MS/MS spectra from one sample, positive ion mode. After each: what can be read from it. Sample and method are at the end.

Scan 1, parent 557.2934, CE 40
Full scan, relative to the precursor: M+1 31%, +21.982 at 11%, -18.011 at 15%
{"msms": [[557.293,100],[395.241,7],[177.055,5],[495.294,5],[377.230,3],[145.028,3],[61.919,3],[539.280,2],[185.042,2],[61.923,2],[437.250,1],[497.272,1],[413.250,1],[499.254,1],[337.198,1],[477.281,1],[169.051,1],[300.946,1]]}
Fragments: 395.241 C20H36NaO6+, 177.055 C10H9O3+. Likely formula C26H46O11 ([M+Na]+, ion C26H46NaO11+). Eluted at 5.8 min.

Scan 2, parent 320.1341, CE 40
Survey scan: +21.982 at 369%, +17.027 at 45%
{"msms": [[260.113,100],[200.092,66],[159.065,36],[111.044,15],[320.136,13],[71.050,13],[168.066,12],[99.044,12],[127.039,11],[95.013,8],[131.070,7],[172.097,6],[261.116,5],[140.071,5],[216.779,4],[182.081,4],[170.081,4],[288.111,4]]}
Main product ions: 260.113 C11H18NO6+, 200.092 C9H14NO4+, 159.065 C7H11O4+, 111.044 C6H7O2+. The ion is C13H22NO8+. Likely class: Carboxylic acids and derivatives. Eluted at 5.8 min.

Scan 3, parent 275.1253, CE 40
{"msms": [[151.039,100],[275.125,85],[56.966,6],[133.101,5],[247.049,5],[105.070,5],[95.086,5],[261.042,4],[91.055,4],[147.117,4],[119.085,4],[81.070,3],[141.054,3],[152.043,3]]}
The ion is C14H20NaO4+. This ion alone may not settle the call. Eluted at 5.8 min.

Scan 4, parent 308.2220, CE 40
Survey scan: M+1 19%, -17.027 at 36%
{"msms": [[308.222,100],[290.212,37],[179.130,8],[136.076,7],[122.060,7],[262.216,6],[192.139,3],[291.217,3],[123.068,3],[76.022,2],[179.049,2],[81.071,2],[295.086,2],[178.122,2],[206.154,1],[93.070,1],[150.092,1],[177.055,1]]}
Fragments: 290.212 C18H28NO2+, 136.076 C8H10NO+, 122.060 C7H8NO+. Likely formula C18H29NO3 ([M+H]+, ion C18H30NO3+). Likely class: Pyridines and derivatives. Eluted at 5.8 min.
Structure candidates for C18H29NO3 [M+H]+, most likely first: 0.07 1-hydroxy-12-(5-hydroxy-6-methylpyridin-2-yl)dodecan-6-one, Cc1nc(CCCCCCC(=O)CCCCCO)ccc1O; 0.06 CCCCCc1nc(CCCCCCCC(=O)O)ccc1O (in silico); 0.87 other

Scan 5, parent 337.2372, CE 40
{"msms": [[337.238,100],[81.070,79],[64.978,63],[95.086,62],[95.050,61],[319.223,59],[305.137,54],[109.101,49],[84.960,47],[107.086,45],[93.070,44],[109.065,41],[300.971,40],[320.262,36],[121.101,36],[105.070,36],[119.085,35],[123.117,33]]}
The ion is C20H33O4+. Eluted at 5.8 min.

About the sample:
Organism or sample type: Triticum aestivum
Mass spectrometer: Thermo Q Exactive HF-X Orbitrap
Sample: material: grain; extract: 80% methanol; strain: Zhengmai 7698; method: positive polarity, C18; cultivar: ZM7698; chromatography: Reversed phase; Thermo Hypersil GOLD C18 (100 x 2.1mm, 1.9um)
Project: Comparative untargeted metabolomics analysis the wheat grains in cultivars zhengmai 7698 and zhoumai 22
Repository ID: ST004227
